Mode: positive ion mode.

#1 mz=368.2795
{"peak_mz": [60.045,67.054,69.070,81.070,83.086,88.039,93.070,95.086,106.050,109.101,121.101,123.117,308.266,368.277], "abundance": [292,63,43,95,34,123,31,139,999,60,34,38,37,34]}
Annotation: Ion formula C21H38NO4+; adduct and structure open. Likely class: Carboxylic acids and derivatives. It comes off at 415 s.
Peaks:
- 60.045 C2H6NO+
- 67.054 C5H7+
- 69.070 C5H9+
- 81.070 C6H9+
- 88.039 C3H6NO2+
- 95.086 C7H11+
- 106.050 C3H8NO3+
- 109.101 C8H13+
- 368.277 C21H38NO4+ (precursor)

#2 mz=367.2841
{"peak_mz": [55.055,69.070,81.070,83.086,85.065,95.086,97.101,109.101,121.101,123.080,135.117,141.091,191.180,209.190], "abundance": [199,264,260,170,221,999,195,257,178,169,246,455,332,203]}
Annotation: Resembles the [M+H-H2O]+ spectrum of MG 16:1 (m/z 311.2581); the precursor differs by +C3H4O. Ion formula C22H39O4+. Treat the relationship as a lead only. It comes off at 409 s.
Peaks:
- 55.055 C4H7+
- 69.070 C5H9+
- 81.070 C6H9+
- 83.086 C6H11+
- 85.065 C5H9O+
- 95.086 C7H11+
- 97.101 C7H13+
- 109.101 C8H13+
- 121.101 C9H13+
- 123.080 C8H11O+
- 135.117 C10H15+
- 141.091 C8H13O2+

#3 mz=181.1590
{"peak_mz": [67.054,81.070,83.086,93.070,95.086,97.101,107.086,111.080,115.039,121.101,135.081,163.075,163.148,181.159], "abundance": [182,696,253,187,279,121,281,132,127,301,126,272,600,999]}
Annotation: Ion formula C12H21O+; adduct and structure open. It comes off at 420 s.
Peaks:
- 67.054 C5H7+
- 81.070 C6H9+
- 83.086 C6H11+ (loss of C6H10O)
- 93.070 C7H9+ (loss of C5H12O)
- 95.086 C7H11+ (loss of C5H10O)
- 97.101 C7H13+ (loss of C5H8O)
- 107.086 C8H11+ (loss of C4H10O)
- 111.080 C7H11O+ (loss of C5H10)
- 121.101 C9H13+ (loss of C3H8O)
- 163.148 C12H19+ (loss of H2O)
- 181.159 C12H21O+ (precursor)

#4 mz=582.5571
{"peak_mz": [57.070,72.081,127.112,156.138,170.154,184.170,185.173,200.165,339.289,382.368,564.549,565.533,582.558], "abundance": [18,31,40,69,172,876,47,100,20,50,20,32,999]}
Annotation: Ion formula probably C35H72N3O3+. It comes off at 539 s.
Peaks:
- 127.112 C8H15O+
- 156.138 C9H18NO+
- 170.154 C10H20NO+
- 184.170 C11H22NO+
- 200.165 C11H22NO2+
- 382.368 C24H48NO2+
- 582.558 C35H72N3O3+ (precursor)

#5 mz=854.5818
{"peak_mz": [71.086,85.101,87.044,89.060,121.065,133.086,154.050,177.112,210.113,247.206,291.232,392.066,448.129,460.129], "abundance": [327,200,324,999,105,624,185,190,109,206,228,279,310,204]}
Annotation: Ion formula C43H84NO15+; adduct and structure open. It comes off at 419 s.
Peaks:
- 71.086 C5H11+
- 85.101 C6H13+
- 87.044 C4H7O2+
- 89.060 C4H9O2+
- 121.065 C8H9O+
- 133.086 C6H13O3+
- 154.050 C7H8NO3+
- 177.112 C8H17O4+
- 210.113 C11H16NO3+
- 247.206 C17H27O+
- 291.232 C19H31O2+
- 392.066 C10H18NO15+
- 448.129 C14H26NO15+
- 460.129 C15H26NO15+

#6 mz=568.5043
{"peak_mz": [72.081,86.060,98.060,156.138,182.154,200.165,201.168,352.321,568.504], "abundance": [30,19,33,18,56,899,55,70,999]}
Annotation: Ion C33H66N3O4+; neutral C33H65N3O4, RDBE 3; structure open. It comes off at 427 s.
Peaks:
- 182.154 C11H20NO+
- 200.165 C11H22NO2+
- 352.321 C22H42NO2+
- 568.504 C33H66N3O4+ (precursor)

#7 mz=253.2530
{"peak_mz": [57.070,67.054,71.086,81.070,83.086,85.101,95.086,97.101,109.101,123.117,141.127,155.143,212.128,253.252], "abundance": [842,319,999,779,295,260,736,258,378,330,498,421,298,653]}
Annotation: Ion formula C17H33O+; adduct and structure open. It comes off at 444 s.
Peaks:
- 57.070 C4H9+
- 67.054 C5H7+
- 71.086 C5H11+
- 81.070 C6H9+
- 83.086 C6H11+
- 85.101 C6H13+
- 95.086 C7H11+
- 97.101 C7H13+
- 109.101 C8H13+
- 123.117 C9H15+
- 141.127 C9H17O+
- 155.143 C10H19O+ (loss of C7H14)
- 253.252 C17H33O+ (precursor)

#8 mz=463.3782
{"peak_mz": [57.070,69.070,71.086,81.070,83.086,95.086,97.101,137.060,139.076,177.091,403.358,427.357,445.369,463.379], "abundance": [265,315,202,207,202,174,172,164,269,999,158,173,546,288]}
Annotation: Ion formula C29H51O4+; adduct and structure open. It comes off at 522 s.
Peaks:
- 57.070 C4H9+
- 69.070 C5H9+
- 71.086 C5H11+
- 81.070 C6H9+
- 83.086 C6H11+
- 95.086 C7H11+
- 97.101 C7H13+
- 137.060 C8H9O2+
- 139.076 C8H11O2+
- 177.091 C11H13O2+
- 403.358 C27H47O2+ (loss of C2H4O2)
- 427.357 C29H47O2+ (loss of 2 H2O)
- 445.369 C29H49O3+ (loss of H2O)
- 463.379 C29H51O4+ (precursor)

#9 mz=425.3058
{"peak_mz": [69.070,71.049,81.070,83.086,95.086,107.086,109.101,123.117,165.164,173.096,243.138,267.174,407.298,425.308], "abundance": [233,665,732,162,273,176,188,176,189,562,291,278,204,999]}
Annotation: Not annotated. It comes off at 406 s.

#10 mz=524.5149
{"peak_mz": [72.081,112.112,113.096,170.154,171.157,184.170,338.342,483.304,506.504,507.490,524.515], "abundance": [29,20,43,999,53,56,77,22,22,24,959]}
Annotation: Ion C32H66N3O2+, likely [M+H]+ of C32H65N3O2; structure open. It comes off at 484 s.
Peaks:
- 113.096 C7H13O+
- 170.154 C10H20NO+
- 184.170 C11H22NO+
- 338.342 C22H44NO+
- 524.515 C32H66N3O2+ (precursor)

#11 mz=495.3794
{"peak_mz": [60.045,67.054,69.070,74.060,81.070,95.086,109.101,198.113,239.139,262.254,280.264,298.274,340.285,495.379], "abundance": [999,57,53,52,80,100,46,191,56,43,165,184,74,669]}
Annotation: Ion C28H51N2O5+, likely [M+H]+ of C28H50N2O5; structure open. It comes off at 419 s.
Peaks:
- 60.045 C2H6NO+
- 67.054 C5H7+
- 69.070 C5H9+
- 74.060 C3H8NO+
- 81.070 C6H9+
- 95.086 C7H11+
- 109.101 C8H13+
- 198.113 C10H16NO3+
- 239.139 C12H19N2O3+
- 262.254 C18H32N+
- 280.264 C18H34NO+
- 298.274 C18H36NO2+
- 340.285 C20H38NO3+
- 495.379 C28H51N2O5+ (precursor)

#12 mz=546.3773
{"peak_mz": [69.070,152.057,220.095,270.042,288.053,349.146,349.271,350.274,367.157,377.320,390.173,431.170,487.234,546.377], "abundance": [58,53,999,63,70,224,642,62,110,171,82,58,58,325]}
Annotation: Ion formula C30H53NNaO6+; adduct and structure open. Another ion of the same compound would help confirm this. It comes off at 407 s.
Peaks:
- 69.070 C5H9+
- 220.095 C10H15NNaO3+
- 349.271 C20H38NaO3+
- 377.320 C28H41+
- 546.377 C30H53NNaO6+ (precursor)

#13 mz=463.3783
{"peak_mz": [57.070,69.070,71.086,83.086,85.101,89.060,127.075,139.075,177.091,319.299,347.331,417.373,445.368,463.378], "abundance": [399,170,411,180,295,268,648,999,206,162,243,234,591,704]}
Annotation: Ion formula C29H51O4+; adduct and structure open. It comes off at 566 s.
Peaks:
- 57.070 C4H9+
- 69.070 C5H9+
- 71.086 C5H11+
- 83.086 C6H11+
- 85.101 C6H13+
- 127.075 C7H11O2+
- 139.075 C8H11O2+
- 177.091 C11H13O2+
- 319.299 C22H39O+
- 347.331 C24H43O+
- 417.373 C28H49O2+ (loss of CH2O2)
- 445.368 C29H49O3+ (loss of H2O)
- 463.378 C29H51O4+ (precursor)
Ranked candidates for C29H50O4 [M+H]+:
- CC1=C(C)C(=O)C2(CCC(C)(O)CCCC(C)CCCC(C)CCCC(C)C)OC2(C)C1=O 13%
- Alpha-Tocospiro A, CC(=O)C1(O)C(C)=C(C)C(=O)C12CCC(C)(CCCC(C)CCCC(C)CCCC(C)C)O2 13%
- CC1=C(CCC(C)(O)CCCC(C)CCCC(C)CCCC(C)C)C(=O)C2(C)OC2(C)C1=O 10%
- CC1=C2CCC(C)(CCCC(C)CCCC(C)CCCC(C)C)OC23OC3(C)C(C)(O)C1=O 8%
- CC1=C(C)C(=O)C2(C)OC(C)(CCCC(C)CCCC(C)CCCC(C)C)CCC2(O)C1=O 7%
- something else 49%

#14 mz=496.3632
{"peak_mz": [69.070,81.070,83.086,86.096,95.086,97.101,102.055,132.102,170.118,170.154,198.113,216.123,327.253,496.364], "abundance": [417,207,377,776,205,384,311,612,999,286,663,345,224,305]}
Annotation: Ion formula probably C28H50NO6+. It comes off at 456 s.
Peaks:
- 69.070 C5H9+
- 81.070 C6H9+
- 83.086 C6H11+
- 86.096 C5H12N+
- 95.086 C7H11+
- 97.101 C7H13+
- 102.055 C4H8NO2+
- 132.102 C6H14NO2+
- 170.118 C9H16NO2+
- 170.154 C10H20NO+
- 198.113 C10H16NO3+
- 216.123 C10H18NO4+
- 327.253 C19H35O4+
- 496.364 C28H50NO6+ (precursor)

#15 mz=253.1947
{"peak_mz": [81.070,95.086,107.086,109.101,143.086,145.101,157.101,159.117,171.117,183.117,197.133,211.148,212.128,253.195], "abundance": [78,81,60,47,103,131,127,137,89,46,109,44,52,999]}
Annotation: Ion formula C19H25+; adduct and structure open. May be an in-source fragment. It comes off at 484 s.
Peaks:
- 81.070 C6H9+
- 95.086 C7H11+
- 107.086 C8H11+
- 109.101 C8H13+
- 143.086 C11H11+
- 145.101 C11H13+
- 157.101 C12H13+ (loss of C7H12)
- 159.117 C12H15+ (loss of C7H10)
- 171.117 C13H15+ (loss of C6H10)
- 183.117 C14H15+ (loss of C5H10)
- 197.133 C15H17+ (loss of C4H8)
- 211.148 C16H19+ (loss of C3H6)
- 253.195 C19H25+ (precursor)

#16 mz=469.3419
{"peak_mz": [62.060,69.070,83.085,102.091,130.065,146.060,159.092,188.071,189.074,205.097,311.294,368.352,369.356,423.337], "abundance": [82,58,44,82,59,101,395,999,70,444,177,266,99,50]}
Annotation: Ion C29H45N2O3+, likely [M+H]+ of C29H44N2O3; structure open. Likely class: Carboxylic acids and derivatives. It comes off at 493 s.
Peaks:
- 62.060 C2H8NO+
- 69.070 C5H9+
- 83.085 C6H11+
- 102.091 C5H12NO+
- 130.065 C9H8N+
- 146.060 C9H8NO+
- 159.092 C10H11N2+
- 188.071 C11H10NO2+
- 205.097 C11H13N2O2+
- 311.294 C20H39O2+
- 423.337 C28H43N2O+ (loss of CH2O2)

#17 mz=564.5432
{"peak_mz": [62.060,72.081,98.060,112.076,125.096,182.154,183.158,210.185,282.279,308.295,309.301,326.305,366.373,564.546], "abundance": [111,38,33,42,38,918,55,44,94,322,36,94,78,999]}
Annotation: Unassigned. It comes off at 534 s.

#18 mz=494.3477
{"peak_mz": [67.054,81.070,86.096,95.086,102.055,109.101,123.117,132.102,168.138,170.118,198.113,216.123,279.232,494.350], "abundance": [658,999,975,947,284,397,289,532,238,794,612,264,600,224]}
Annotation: Ion formula probably C28H48NO6+. Another ion of the same compound would help confirm this. It comes off at 432 s.
Peaks:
- 67.054 C5H7+
- 81.070 C6H9+
- 95.086 C7H11+
- 109.101 C8H13+
- 123.117 C9H15+
- 168.138 C10H18NO+
- 170.118 C9H16NO2+
- 198.113 C10H16NO3+
- 216.123 C10H18NO4+
- 279.232 C18H31O2+
- 494.350 C28H48NO6+ (precursor)

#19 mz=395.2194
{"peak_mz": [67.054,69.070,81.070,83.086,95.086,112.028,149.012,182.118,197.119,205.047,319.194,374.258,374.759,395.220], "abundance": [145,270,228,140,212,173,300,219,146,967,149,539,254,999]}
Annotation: Ion C23H32NaO4+, likely [M+Na]+ of C23H32O4; structure open. It comes off at 451 s.
Peaks:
- 67.054 C5H7+
- 69.070 C5H9+
- 81.070 C6H9+
- 83.086 C6H11+
- 95.086 C7H11+
- 205.047 C9H10NaO4+
- 395.220 C23H32NaO4+ (precursor)

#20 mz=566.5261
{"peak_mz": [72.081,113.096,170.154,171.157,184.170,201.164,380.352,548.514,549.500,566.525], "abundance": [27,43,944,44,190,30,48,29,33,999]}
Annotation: Ion C34H68N3O3+, likely [M+H]+ of C34H67N3O3; structure open. Likely class: Fatty Acyls. It comes off at 468 s.
Peaks:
- 113.096 C7H13O+
- 170.154 C10H20NO+
- 184.170 C11H22NO+
- 380.352 C24H46NO2+
- 566.525 C34H68N3O3+ (precursor)

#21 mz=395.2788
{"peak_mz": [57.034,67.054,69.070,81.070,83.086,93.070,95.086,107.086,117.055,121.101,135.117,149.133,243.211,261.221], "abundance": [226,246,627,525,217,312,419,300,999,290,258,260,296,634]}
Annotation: Ion formula C23H39O5+; adduct and structure open. Likely class: Glycerolipids. It comes off at 405 s.
Peaks:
- 57.034 C3H5O+
- 67.054 C5H7+
- 69.070 C5H9+
- 81.070 C6H9+
- 83.086 C6H11+
- 93.070 C7H9+
- 95.086 C7H11+
- 107.086 C8H11+
- 117.055 C5H9O3+
- 121.101 C9H13+
- 135.117 C10H15+
- 149.133 C11H17+
- 243.211 C18H27+
- 261.221 C18H29O+

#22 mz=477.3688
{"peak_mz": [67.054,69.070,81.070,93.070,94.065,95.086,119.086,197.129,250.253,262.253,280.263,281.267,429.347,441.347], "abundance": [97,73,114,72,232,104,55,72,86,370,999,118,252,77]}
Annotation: Ion formula probably C28H49N2O4+. It comes off at 439 s.
Peaks:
- 67.054 C5H7+
- 69.070 C5H9+
- 81.070 C6H9+
- 93.070 C7H9+
- 94.065 C6H8N+
- 95.086 C7H11+
- 119.086 C9H11+
- 197.129 C10H17N2O2+
- 250.253 C17H32N+
- 262.253 C18H32N+
- 280.263 C18H34NO+
- 429.347 C27H45N2O2+ (loss of CH4O2)
- 441.347 C28H45N2O2+ (loss of 2 H2O)

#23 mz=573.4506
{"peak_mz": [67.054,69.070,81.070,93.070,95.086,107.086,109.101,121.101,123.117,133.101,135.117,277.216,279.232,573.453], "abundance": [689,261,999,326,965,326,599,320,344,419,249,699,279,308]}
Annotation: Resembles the [M+H]+ spectrum of 4,5,9,9,13,20,20-heptamethyl-24-oxahexacyclo[17.3.2.0<1,18>.0<4,17>.0<5,14>.0< 8,13>]tetracos-10-yl acetate (CC(=O)OC1CCC2(C)C(CCC3(C)C2CCC2C4C5OCC4(CCC5(C)C)CCC23C)C1(C)C, m/z 485.3989); the precursor differs by +C4H8O2. Formula C36H60O5, [M+H]+. The link is tentative. It comes off at 518 s.
Peaks:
- 67.054 C5H7+
- 69.070 C5H9+
- 81.070 C6H9+
- 93.070 C7H9+
- 95.086 C7H11+
- 107.086 C8H11+
- 109.101 C8H13+
- 121.101 C9H13+
- 123.117 C9H15+
- 133.101 C10H13+
- 135.117 C10H15+
- 277.216 C18H29O2+
- 279.232 C18H31O2+
- 573.453 C36H61O5+ (precursor)

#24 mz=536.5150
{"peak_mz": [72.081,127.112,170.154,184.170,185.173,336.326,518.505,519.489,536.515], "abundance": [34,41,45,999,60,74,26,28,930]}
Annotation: Ion C33H66N3O2+, likely [M+H]+ of C33H65N3O2; structure open. Likely class: Fatty Acyls. It comes off at 472 s.
Peaks:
- 127.112 C8H15O+
- 170.154 C10H20NO+
- 184.170 C11H22NO+
- 336.326 C22H42NO+
- 536.515 C33H66N3O2+ (precursor)
Ranked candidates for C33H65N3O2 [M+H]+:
- CCCCCCCCC=CCCCCCCCC(=O)NCCCCNCCCNC(=O)CCCCCCC (in silico) 8%
- CCCCCCCCC=CCCCCCCCC(=O)NCCCCN(CCCN)C(=O)CCCCCCC (in silico) 3%
- something else 89%

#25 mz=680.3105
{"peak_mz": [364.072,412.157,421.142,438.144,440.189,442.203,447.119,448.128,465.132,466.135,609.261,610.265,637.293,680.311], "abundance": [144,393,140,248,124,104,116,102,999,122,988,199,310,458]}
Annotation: Unassigned. It comes off at 532 s.

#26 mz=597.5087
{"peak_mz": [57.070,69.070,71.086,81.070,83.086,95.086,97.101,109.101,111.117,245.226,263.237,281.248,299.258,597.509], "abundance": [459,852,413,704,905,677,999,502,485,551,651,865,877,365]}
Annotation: Ion formula C36H69O6+; adduct and structure open. It comes off at 444 s.
Peaks:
- 57.070 C4H9+
- 69.070 C5H9+
- 71.086 C5H11+
- 81.070 C6H9+
- 83.086 C6H11+
- 95.086 C7H11+
- 97.101 C7H13+
- 109.101 C8H13+
- 111.117 C8H15+
- 245.226 C18H29+
- 263.237 C18H31O+
- 281.248 C18H33O2+
- 299.258 C18H35O3+
- 597.509 C36H69O6+ (precursor)

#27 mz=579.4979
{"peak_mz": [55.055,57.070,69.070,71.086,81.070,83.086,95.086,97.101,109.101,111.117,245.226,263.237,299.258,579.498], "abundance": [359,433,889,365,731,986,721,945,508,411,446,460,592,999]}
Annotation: Ion formula C36H67O5+; adduct and structure open. Another ion of the same compound would help confirm this. It comes off at 444 s.
Peaks:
- 55.055 C4H7+
- 57.070 C4H9+
- 69.070 C5H9+
- 71.086 C5H11+
- 81.070 C6H9+
- 83.086 C6H11+
- 95.086 C7H11+
- 97.101 C7H13+
- 109.101 C8H13+
- 111.117 C8H15+
- 245.226 C18H29+
- 263.237 C18H31O+
- 299.258 C18H35O3+
- 579.498 C36H67O5+ (precursor)

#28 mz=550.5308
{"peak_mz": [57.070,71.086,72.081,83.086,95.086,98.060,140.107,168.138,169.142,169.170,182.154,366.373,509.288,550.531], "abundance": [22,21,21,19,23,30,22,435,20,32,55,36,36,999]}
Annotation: Ion C34H68N3O2+, likely [M+H]+ of C34H67N3O2; structure open. It comes off at 524 s.
Peaks:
- 57.070 C4H9+
- 71.086 C5H11+
- 72.081 C4H10N+
- 83.086 C6H11+
- 95.086 C7H11+
- 98.060 C5H8NO+
- 140.107 C8H14NO+
- 168.138 C10H18NO+
- 169.170 C10H21N2+
- 182.154 C11H20NO+
- 366.373 C24H48NO+
- 550.531 C34H68N3O2+ (precursor)

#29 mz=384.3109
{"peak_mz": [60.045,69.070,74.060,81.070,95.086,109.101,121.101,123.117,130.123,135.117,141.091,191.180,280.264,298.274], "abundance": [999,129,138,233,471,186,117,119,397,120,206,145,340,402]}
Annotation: Ion formula C22H42NO4+; adduct and structure open. It comes off at 409 s.
Peaks:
- 69.070 C5H9+
- 81.070 C6H9+
- 95.086 C7H11+
- 109.101 C8H13+
- 121.101 C9H13+
- 123.117 C9H15+
- 135.117 C10H15+
- 141.091 C8H13O2+
- 191.180 C14H23+
- 280.264 C18H34NO+
- 298.274 C18H36NO2+ (loss of C4H6O2)

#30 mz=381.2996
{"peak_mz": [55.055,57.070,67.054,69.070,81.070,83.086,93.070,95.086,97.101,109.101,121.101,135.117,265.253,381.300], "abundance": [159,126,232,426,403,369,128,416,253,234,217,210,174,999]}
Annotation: Ion formula C23H41O4+; adduct and structure open. Likely class: Glycerolipids. It comes off at 520 s.
Peaks:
- 55.055 C4H7+
- 57.070 C4H9+
- 67.054 C5H7+
- 69.070 C5H9+
- 81.070 C6H9+
- 83.086 C6H11+
- 93.070 C7H9+
- 95.086 C7H11+
- 97.101 C7H13+
- 109.101 C8H13+
- 121.101 C9H13+
- 135.117 C10H15+
- 265.253 C18H33O+
- 381.300 C23H41O4+ (precursor)

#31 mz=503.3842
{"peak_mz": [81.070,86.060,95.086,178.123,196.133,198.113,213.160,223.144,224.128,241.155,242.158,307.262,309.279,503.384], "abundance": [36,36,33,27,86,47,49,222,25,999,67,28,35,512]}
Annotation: Ion C30H51N2O4+; neutral C30H50N2O4, RDBE 7; structure open. It comes off at 514 s.
Peaks:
- 196.133 C11H18NO2+
- 198.113 C10H16NO3+
- 213.160 C11H21N2O2+
- 223.144 C12H19N2O2+
- 241.155 C12H21N2O3+
- 503.384 C30H51N2O4+ (precursor)

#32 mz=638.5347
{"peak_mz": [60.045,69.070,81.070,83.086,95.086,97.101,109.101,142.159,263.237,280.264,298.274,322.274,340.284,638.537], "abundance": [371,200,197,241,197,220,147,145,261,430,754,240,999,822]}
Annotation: Ion formula C38H72NO6+; adduct and structure open. Another ion of the same compound would help confirm this. It comes off at 445 s.
Peaks:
- 60.045 C2H6NO+
- 69.070 C5H9+
- 81.070 C6H9+
- 83.086 C6H11+
- 95.086 C7H11+
- 97.101 C7H13+
- 109.101 C8H13+
- 142.159 C9H20N+
- 263.237 C18H31O+
- 280.264 C18H34NO+
- 298.274 C18H36NO2+
- 322.274 C20H36NO2+
- 340.284 C20H38NO3+
- 638.537 C38H72NO6+ (precursor)

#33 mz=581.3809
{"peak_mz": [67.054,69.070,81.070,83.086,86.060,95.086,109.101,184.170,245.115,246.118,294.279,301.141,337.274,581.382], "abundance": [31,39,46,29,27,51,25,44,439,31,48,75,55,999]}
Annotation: Ion C34H54NaO6+, likely [M+Na]+ of C34H54O6; structure open. It comes off at 546 s.
Peaks:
- 67.054 C5H7+
- 69.070 C5H9+
- 81.070 C6H9+
- 83.086 C6H11+
- 95.086 C7H11+
- 109.101 C8H13+
- 245.115 C13H18NaO3+
- 301.141 C16H22NaO4+
- 337.274 C21H37O3+
- 581.382 C34H54NaO6+ (precursor)

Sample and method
Species: Alternaria
Acquired on: Q Exactive
Method: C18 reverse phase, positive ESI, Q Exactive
Time: 3 weeks
Material: fungal culture extract
Extract: ethyl acetate
Dataset: Chemical and Genetic Fungal Diversity
Keywords: LCMS, ALTERNARIA
